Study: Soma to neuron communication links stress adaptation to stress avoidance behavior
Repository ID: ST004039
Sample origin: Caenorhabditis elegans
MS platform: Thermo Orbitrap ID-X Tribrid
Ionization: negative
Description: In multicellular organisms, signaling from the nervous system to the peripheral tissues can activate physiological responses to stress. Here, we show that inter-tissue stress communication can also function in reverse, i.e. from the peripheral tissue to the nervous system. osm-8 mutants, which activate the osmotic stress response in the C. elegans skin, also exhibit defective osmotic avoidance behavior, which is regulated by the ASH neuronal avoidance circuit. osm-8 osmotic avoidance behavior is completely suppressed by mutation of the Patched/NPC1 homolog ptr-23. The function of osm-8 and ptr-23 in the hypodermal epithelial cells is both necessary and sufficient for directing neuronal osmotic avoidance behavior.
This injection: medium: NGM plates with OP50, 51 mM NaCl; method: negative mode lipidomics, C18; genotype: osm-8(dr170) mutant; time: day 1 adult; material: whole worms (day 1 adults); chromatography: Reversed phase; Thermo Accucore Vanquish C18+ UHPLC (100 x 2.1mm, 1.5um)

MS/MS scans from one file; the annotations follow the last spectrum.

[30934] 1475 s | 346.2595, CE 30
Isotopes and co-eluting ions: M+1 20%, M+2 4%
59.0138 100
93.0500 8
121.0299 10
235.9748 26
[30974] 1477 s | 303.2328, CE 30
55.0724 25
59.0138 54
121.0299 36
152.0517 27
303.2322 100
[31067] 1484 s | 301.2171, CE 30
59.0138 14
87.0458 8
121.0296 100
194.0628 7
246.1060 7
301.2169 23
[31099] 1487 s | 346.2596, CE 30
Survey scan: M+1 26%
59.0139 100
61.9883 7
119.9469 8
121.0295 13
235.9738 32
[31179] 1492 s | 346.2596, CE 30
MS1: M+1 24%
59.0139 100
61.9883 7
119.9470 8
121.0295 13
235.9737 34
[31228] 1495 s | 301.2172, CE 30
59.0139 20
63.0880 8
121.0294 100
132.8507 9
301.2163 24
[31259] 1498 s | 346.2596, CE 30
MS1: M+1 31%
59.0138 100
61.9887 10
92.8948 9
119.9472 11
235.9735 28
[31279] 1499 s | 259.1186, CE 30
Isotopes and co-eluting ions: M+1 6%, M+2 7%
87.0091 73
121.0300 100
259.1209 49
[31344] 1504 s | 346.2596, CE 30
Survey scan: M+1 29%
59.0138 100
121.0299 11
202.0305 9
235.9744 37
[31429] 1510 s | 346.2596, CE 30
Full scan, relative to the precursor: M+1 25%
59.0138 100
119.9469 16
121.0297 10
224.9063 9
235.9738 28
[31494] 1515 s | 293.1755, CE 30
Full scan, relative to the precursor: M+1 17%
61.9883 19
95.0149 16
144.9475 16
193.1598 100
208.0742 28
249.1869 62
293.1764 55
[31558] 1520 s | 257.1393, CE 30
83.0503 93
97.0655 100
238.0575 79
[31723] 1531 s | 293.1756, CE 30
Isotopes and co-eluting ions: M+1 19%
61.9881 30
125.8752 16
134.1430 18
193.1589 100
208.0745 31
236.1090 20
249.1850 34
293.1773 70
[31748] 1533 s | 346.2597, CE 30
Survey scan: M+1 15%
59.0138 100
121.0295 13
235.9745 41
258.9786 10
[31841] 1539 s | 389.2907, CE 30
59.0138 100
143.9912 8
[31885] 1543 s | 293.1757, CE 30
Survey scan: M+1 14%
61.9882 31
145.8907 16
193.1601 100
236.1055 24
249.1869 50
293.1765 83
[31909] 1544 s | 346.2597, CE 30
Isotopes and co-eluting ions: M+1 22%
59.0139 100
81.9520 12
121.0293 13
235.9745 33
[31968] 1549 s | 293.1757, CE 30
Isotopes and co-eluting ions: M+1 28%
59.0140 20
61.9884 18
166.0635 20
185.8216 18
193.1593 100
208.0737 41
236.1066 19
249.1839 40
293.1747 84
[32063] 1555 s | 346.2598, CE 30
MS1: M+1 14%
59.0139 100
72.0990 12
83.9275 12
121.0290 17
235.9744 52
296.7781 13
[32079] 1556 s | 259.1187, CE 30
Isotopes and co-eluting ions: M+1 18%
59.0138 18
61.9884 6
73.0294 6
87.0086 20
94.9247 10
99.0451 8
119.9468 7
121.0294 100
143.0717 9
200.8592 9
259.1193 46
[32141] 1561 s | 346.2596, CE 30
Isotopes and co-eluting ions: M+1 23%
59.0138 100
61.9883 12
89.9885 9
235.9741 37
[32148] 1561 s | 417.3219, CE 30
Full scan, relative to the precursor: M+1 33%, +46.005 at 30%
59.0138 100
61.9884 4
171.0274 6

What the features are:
30934 (346.2595): The ion is C18H36NO5-.
Peak formulas, by exact mass: m/z 59.0138 C2H3O2-; m/z 121.0299 C7H5O2-
Possible structures for C16H33NO3 [M+CH3COO]- (probability): Lauryl diethanolamide, CCCCCCCCCCCC(=O)N(CCO)CCO (0.28); N-[2-(2-hydroxyethoxy)ethyl]dodecanamide, CCCCCCCCCCCC(=O)NCCOCCO (0.04); none of these (0.68)
30974 (303.2328): The ion is C20H31O2-. Estimated probability 0.91.
Peak formulas, by exact mass: m/z 59.0138 C2H3O2-; m/z 121.0299 C7H5O2-; m/z 303.2322 C20H31O2- precursor
31067 (301.2171): The ion is C20H29O2-.
Peak formulas, by exact mass: m/z 59.0138 C2H3O2-; m/z 87.0458 C4H7O2-; m/z 121.0296 C7H5O2-; m/z 301.2169 C20H29O2- precursor
31099 (346.2596): The ion is C18H36NO5-.
Peak formulas, by exact mass: m/z 59.0139 C2H3O2-; m/z 121.0295 C7H5O2-
Possible structures for C16H33NO3 [M+CH3COO]- (probability): Lauryl diethanolamide, CCCCCCCCCCCC(=O)N(CCO)CCO (0.28); N-[2-(2-hydroxyethoxy)ethyl]dodecanamide, CCCCCCCCCCCC(=O)NCCOCCO (0.04); none of these (0.68)
31179 (346.2596): The ion is C18H36NO5-.
Peak formulas, by exact mass: m/z 59.0139 C2H3O2-; m/z 121.0295 C7H5O2-
Possible structures for C16H33NO3 [M+CH3COO]- (probability): Lauryl diethanolamide, CCCCCCCCCCCC(=O)N(CCO)CCO (0.28); N-[2-(2-hydroxyethoxy)ethyl]dodecanamide, CCCCCCCCCCCC(=O)NCCOCCO (0.04); none of these (0.68)
31228 (301.2172): The ion is C20H29O2-. Estimated probability 0.97.
Peak formulas, by exact mass: m/z 59.0139 C2H3O2-; m/z 121.0294 C7H5O2-; m/z 301.2163 C20H29O2- precursor
31259 (346.2596): The ion is C18H36NO5-.
Peak formulas, by exact mass: m/z 59.0138 C2H3O2-
31279 (259.1186): The ion is C12H19O6-. Estimated probability 0.94.
Peak formulas, by exact mass: m/z 87.0091 C3H3O3-; m/z 121.0300 C7H5O2-; m/z 259.1209 C12H19O6- precursor
31344 (346.2596): The ion is C18H36NO5-. Estimated probability 0.98.
Peak formulas, by exact mass: m/z 59.0138 C2H3O2-; m/z 121.0299 C7H5O2-
Possible structures for C16H33NO3 [M+CH3COO]- (probability): Lauryl diethanolamide, CCCCCCCCCCCC(=O)N(CCO)CCO (0.28); N-[2-(2-hydroxyethoxy)ethyl]dodecanamide, CCCCCCCCCCCC(=O)NCCOCCO (0.04); none of these (0.68)
31429 (346.2596): The ion is C18H36NO5-.
Peak formulas, by exact mass: m/z 59.0138 C2H3O2-; m/z 121.0297 C7H5O2-
Possible structures for C16H33NO3 [M+CH3COO]- (probability): Lauryl diethanolamide, CCCCCCCCCCCC(=O)N(CCO)CCO (0.28); N-[2-(2-hydroxyethoxy)ethyl]dodecanamide, CCCCCCCCCCCC(=O)NCCOCCO (0.04); none of these (0.68)
31494 (293.1755): The ion is C17H25O4-.
Peak formulas, by exact mass: m/z 193.1598 C13H21O-; m/z 208.0742 C11H12O4-•; m/z 249.1869 C16H25O2- (CO2 lost); m/z 293.1764 C17H25O4- precursor
31558 (257.1393): The ion is C13H21O5-.
Peak formulas, by exact mass: m/z 83.0503 C5H7O-; m/z 97.0655 C6H9O-
31723 (293.1756): The ion is C17H25O4-.
Peak formulas, by exact mass: m/z 193.1589 C13H21O-; m/z 208.0745 C11H12O4-•; m/z 249.1850 C16H25O2- (CO2 lost); m/z 293.1773 C17H25O4- precursor
31748 (346.2597): The ion is C18H36NO5-. Estimated probability 0.98.
Peak formulas, by exact mass: m/z 59.0138 C2H3O2-; m/z 121.0295 C7H5O2-
Possible structures for C16H33NO3 [M+CH3COO]- (probability): Lauryl diethanolamide, CCCCCCCCCCCC(=O)N(CCO)CCO (0.28); N-[2-(2-hydroxyethoxy)ethyl]dodecanamide, CCCCCCCCCCCC(=O)NCCOCCO (0.04); none of these (0.68)
31841 (389.2907): The ion is C21H41O6-. Estimated probability 0.91.
Peak formulas, by exact mass: m/z 59.0138 C2H3O2-
31885 (293.1757): The ion is C17H25O4-.
Peak formulas, by exact mass: m/z 193.1601 C13H21O-; m/z 236.1055 C13H16O4-•; m/z 249.1869 C16H25O2- (CO2 lost); m/z 293.1765 C17H25O4- precursor
31909 (346.2597): The ion is C18H36NO5-. Estimated probability 0.98.
Peak formulas, by exact mass: m/z 59.0139 C2H3O2-; m/z 121.0293 C7H5O2-
Possible structures for C16H33NO3 [M+CH3COO]- (probability): Lauryl diethanolamide, CCCCCCCCCCCC(=O)N(CCO)CCO (0.28); N-[2-(2-hydroxyethoxy)ethyl]dodecanamide, CCCCCCCCCCCC(=O)NCCOCCO (0.04); none of these (0.68)
31968 (293.1757): The ion is C17H25O4-. Estimated probability 0.99.
Peak formulas, by exact mass: m/z 59.0140 C2H3O2-; m/z 166.0635 C9H10O3-•; m/z 193.1593 C13H21O-; m/z 208.0737 C11H12O4-•; m/z 293.1747 C17H25O4- precursor
32063 (346.2598): The ion is C18H36NO5-.
Peak formulas, by exact mass: m/z 59.0139 C2H3O2-; m/z 121.0290 C7H5O2-
Possible structures for C16H33NO3 [M+CH3COO]- (probability): Lauryl diethanolamide, CCCCCCCCCCCC(=O)N(CCO)CCO (0.28); N-[2-(2-hydroxyethoxy)ethyl]dodecanamide, CCCCCCCCCCCC(=O)NCCOCCO (0.04); none of these (0.68)
32079 (259.1187): The ion is C12H19O6-. Estimated probability 0.97.
Peak formulas, by exact mass: m/z 59.0138 C2H3O2-; m/z 73.0294 C3H5O2-; m/z 87.0086 C3H3O3-; m/z 99.0451 C5H7O2-; m/z 121.0294 C7H5O2-; m/z 143.0717 C7H11O3-; m/z 259.1193 C12H19O6- precursor
32141 (346.2596): The ion is C18H36NO5-. Estimated probability 0.98.
Peak formulas, by exact mass: m/z 59.0138 C2H3O2-
32148 (417.3219): The ion is C23H45O6-.
Peak formulas, by exact mass: m/z 59.0138 C2H3O2-
